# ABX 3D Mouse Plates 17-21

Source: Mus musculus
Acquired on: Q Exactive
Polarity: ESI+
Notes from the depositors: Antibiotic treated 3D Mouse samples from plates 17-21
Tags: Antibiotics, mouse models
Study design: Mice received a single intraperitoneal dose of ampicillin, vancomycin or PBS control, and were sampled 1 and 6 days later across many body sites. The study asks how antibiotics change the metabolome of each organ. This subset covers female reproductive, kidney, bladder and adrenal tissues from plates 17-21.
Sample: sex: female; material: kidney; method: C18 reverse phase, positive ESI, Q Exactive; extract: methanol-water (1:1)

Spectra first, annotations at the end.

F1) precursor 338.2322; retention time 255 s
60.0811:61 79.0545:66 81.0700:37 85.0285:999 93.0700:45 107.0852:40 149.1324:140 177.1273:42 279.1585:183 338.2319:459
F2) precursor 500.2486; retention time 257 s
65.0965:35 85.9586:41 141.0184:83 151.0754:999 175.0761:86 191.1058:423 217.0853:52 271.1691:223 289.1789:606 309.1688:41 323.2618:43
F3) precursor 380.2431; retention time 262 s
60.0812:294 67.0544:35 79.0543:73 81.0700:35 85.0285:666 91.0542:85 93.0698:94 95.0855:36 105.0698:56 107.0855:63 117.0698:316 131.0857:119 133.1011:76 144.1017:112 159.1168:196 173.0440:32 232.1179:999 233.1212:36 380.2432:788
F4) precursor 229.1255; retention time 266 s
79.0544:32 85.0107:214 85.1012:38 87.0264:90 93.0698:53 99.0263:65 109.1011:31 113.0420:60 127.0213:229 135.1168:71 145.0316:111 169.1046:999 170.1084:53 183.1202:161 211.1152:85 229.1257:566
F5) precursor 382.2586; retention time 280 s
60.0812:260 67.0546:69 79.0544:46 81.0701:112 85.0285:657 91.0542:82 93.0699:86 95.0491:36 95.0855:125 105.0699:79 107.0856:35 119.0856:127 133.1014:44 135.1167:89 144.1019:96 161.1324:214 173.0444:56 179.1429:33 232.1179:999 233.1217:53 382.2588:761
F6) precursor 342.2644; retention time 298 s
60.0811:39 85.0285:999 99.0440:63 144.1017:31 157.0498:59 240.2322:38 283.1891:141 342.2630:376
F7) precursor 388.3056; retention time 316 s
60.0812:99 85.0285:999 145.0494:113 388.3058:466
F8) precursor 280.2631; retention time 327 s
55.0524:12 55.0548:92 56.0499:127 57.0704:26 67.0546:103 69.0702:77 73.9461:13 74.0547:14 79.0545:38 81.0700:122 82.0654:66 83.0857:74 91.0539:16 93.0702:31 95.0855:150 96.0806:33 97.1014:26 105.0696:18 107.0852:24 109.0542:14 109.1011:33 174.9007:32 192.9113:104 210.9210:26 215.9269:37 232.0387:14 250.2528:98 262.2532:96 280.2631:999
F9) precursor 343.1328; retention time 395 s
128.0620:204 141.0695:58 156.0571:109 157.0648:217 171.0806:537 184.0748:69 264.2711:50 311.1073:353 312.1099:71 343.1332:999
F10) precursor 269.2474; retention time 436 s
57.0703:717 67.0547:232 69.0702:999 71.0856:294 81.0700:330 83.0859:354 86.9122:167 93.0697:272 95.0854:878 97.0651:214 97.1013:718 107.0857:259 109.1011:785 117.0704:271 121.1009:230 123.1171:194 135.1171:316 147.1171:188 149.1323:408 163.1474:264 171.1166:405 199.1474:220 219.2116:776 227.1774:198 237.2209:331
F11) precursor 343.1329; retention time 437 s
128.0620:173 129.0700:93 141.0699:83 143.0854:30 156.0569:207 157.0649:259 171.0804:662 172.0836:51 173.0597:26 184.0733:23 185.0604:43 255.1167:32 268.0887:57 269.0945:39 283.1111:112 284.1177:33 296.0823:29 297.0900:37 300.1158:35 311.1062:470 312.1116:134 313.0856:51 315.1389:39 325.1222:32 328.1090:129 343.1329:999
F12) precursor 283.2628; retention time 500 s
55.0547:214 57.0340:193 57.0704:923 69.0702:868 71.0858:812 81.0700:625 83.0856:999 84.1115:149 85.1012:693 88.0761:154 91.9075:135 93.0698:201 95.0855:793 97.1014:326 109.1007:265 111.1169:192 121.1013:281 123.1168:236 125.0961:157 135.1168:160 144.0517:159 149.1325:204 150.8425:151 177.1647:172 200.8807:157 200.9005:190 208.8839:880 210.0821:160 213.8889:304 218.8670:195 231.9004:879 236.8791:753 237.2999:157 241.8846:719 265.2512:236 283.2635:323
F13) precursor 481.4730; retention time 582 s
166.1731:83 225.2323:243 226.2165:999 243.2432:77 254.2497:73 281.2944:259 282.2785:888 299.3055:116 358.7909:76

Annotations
F1 (338.2322): Level 3: CAR 12:3 | C19H31NO4 | [M+H]+.
Peak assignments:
338.2319 C19H32NO4+ (precursor)
279.1585 C16H23O4+ (C3H9N lost)
177.1273 C12H17O+ (C7H15NO3 lost)
149.1324 C11H17+ (C8H15NO4 lost)
93.0700 C7H9+
85.0285 C4H5O2+
79.0545 C6H7+
60.0811 C3H10N+
F2 (500.2486): Likely formula C24H34O10 ([M+NH4]+, ion C24H38NO10+). (p = 0.95).
Peak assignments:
309.1688 C17H25O5+ (C7H13NO5 lost)
289.1789 C18H25O3+
271.1691 C18H23O2+
217.0853 C13H13O3+
191.1058 C12H15O2+
175.0761 C11H11O2+
151.0754 C9H11O2+
141.0184 C6H5O4+
F3 (380.2431): CAR 14:4;O, C21H33NO5, [M+H]+; acylcarnitine by its class-specific fragments.
Peak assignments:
380.2432 C21H34NO5+ (precursor)
232.1179 C10H18NO5+ (C11H16 lost)
159.1168 C12H15+
144.1017 C7H14NO2+
133.1011 C10H13+
131.0857 C10H11+
117.0698 C9H9+
107.0855 C8H11+
105.0698 C8H9+
93.0698 C7H9+
91.0542 C7H7+
85.0285 C4H5O2+
79.0543 C6H7+
60.0812 C3H10N+
F4 (229.1255): The ion is C12H21O2S+. (p = 1.00).
Peak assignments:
229.1257 C12H21O2S+ (precursor)
211.1152 C12H19OS+ (H2O lost)
183.1202 C11H19S+ (CH2O2 lost)
169.1046 C10H17S+ (C2H4O2 lost)
145.0316 C6H9O2S+ (C6H12 lost)
135.1168 C10H15+ (C2H6O2S lost)
127.0213 C6H7OS+ (C6H14O lost)
113.0420 C6H9S+ (C6H12O2 lost)
99.0263 C5H7S+ (C7H14O2 lost)
93.0698 C7H9+ (C5H12O2S lost)
87.0264 C4H7S+ (C8H14O2 lost)
85.0107 C4H5S+ (C8H16O2 lost)
F5 (382.2586): Level 3: CAR 14:3;O | C21H35NO5 | [M+H]+.
Peak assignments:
382.2588 C21H36NO5+ (precursor)
232.1179 C10H18NO5+ (C11H18 lost)
173.0444 C7H9O5+
161.1324 C12H17+
144.1019 C7H14NO2+
135.1167 C10H15+
133.1014 C10H13+
119.0856 C9H11+
105.0699 C8H9+
95.0855 C7H11+
93.0699 C7H9+
91.0542 C7H7+
85.0285 C4H5O2+
81.0701 C6H9+
79.0544 C6H7+
67.0546 C5H7+
60.0812 C3H10N+
F6 (342.2644): Lipid: CAR 12:1 (C19H35NO4, [M+H]+).
Peak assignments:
342.2630 C19H36NO4+ (precursor)
283.1891 C16H27O4+ (C3H9N lost)
157.0498 C7H9O4+ (C12H27N lost)
99.0440 C5H7O2+
85.0285 C4H5O2+
F7 (388.3056): Level 3: CAR 14:0;O | C21H41NO5 | [M+H]+. The places of the oxygens and of any double bond are not determined.
Peak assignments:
388.3058 C21H42NO5+ (precursor)
145.0494 C6H9O4+
85.0285 C4H5O2+
60.0812 C3H10N+
F8 (280.2631): The ion is C18H34NO+.
Peak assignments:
280.2631 C18H34NO+ (precursor)
262.2532 C18H32N+ (H2O lost)
250.2528 C17H32N+ (CH2O lost)
109.1011 C8H13+ (C10H21NO lost)
107.0852 C8H11+ (C10H23NO lost)
105.0696 C8H9+ (C10H25NO lost)
97.1014 C7H13+ (C11H21NO lost)
96.0806 C6H10N+ (C12H24O lost)
95.0855 C7H11+ (C11H23NO lost)
93.0702 C7H9+ (C11H25NO lost)
91.0539 C7H7+ (C11H27NO lost)
83.0857 C6H11+ (C12H23NO lost)
82.0654 C5H8N+ (C13H26O lost)
81.0700 C6H9+ (C12H25NO lost)
79.0545 C6H7+
69.0702 C5H9+
67.0546 C5H7+
57.0704 C4H9+
56.0499 C3H6N+
55.0548 C4H7+
F9 (343.1328): Ion formula probably C23H19O3+. (p = 0.68).
Peak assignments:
343.1332 C23H19O3+ (precursor)
311.1073 C22H15O2+ (CH4O lost)
171.0806 C12H11O+ (C11H8O2 lost)
157.0648 C11H9O+ (C12H10O2 lost)
156.0571 C11H8O+•
141.0695 C11H9+
128.0620 C10H8+•
F10 (269.2474): The ion is C17H33O2+. (p = 1.00).
Peak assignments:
237.2209 C16H29O+ (CH4O lost)
219.2116 C16H27+ (CH6O2 lost)
147.1171 C11H15+ (C6H18O2 lost)
135.1171 C10H15+ (C7H18O2 lost)
123.1171 C9H15+ (C8H18O2 lost)
121.1009 C9H13+ (C8H20O2 lost)
109.1011 C8H13+ (C9H20O2 lost)
107.0857 C8H11+ (C9H22O2 lost)
97.1013 C7H13+ (C10H20O2 lost)
97.0651 C6H9O+ (C11H24O lost)
95.0854 C7H11+ (C10H22O2 lost)
93.0697 C7H9+ (C10H24O2 lost)
83.0859 C6H11+ (C11H22O2 lost)
81.0700 C6H9+ (C11H24O2 lost)
71.0856 C5H11+ (C12H22O2 lost)
69.0702 C5H9+
67.0547 C5H7+
57.0703 C4H9+
F11 (343.1329): Ion formula probably C23H19O3+.
Peak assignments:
343.1329 C23H19O3+ (precursor)
328.1090 C22H16O3+•
325.1222 C23H17O2+ (H2O lost)
315.1389 C22H19O2+ (CO lost)
313.0856 C21H13O3+ (C2H6 lost)
311.1062 C22H15O2+ (CH4O lost)
297.0900 C21H13O2+ (C2H6O lost)
283.1111 C21H15O+ (C2H4O2 lost)
255.1167 C20H15+ (C3H4O3 lost)
185.0604 C12H9O2+ (C11H10O lost)
171.0804 C12H11O+ (C11H8O2 lost)
157.0649 C11H9O+ (C12H10O2 lost)
156.0569 C11H8O+•
143.0854 C11H11+
141.0699 C11H9+
129.0700 C10H9+
128.0620 C10H8+•
F12 (283.2628): The ion is C18H35O2+. Class: Fatty Acyls.
Peak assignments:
283.2635 C18H35O2+ (precursor)
149.1325 C11H17+ (C7H18O2 lost)
135.1168 C10H15+ (C8H20O2 lost)
125.0961 C8H13O+ (C10H22O lost)
123.1168 C9H15+ (C9H20O2 lost)
121.1013 C9H13+ (C9H22O2 lost)
111.1169 C8H15+ (C10H20O2 lost)
109.1007 C8H13+ (C10H22O2 lost)
97.1014 C7H13+ (C11H22O2 lost)
95.0855 C7H11+ (C11H24O2 lost)
93.0698 C7H9+ (C11H26O2 lost)
85.1012 C6H13+ (C12H22O2 lost)
83.0856 C6H11+
81.0700 C6H9+
71.0858 C5H11+
69.0702 C5H9+
57.0704 C4H9+
57.0340 C3H5O+
55.0547 C4H7+
F13 (481.4730): Likely formula C30H60N2O2 ([M+H]+, ion C30H61N2O2+).
Peak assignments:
299.3055 C18H39N2O+ (C12H22O lost)
282.2785 C18H36NO+ (C12H25NO lost)
281.2944 C18H37N2+
243.2432 C14H31N2O+
226.2165 C14H28NO+
225.2323 C14H29N2+
Ranked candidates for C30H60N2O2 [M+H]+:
CCCCCCCCCCCCCCCC(=O)NCCNC(=O)CCCCCCCCCCC (in silico) 18%
not listed 82%
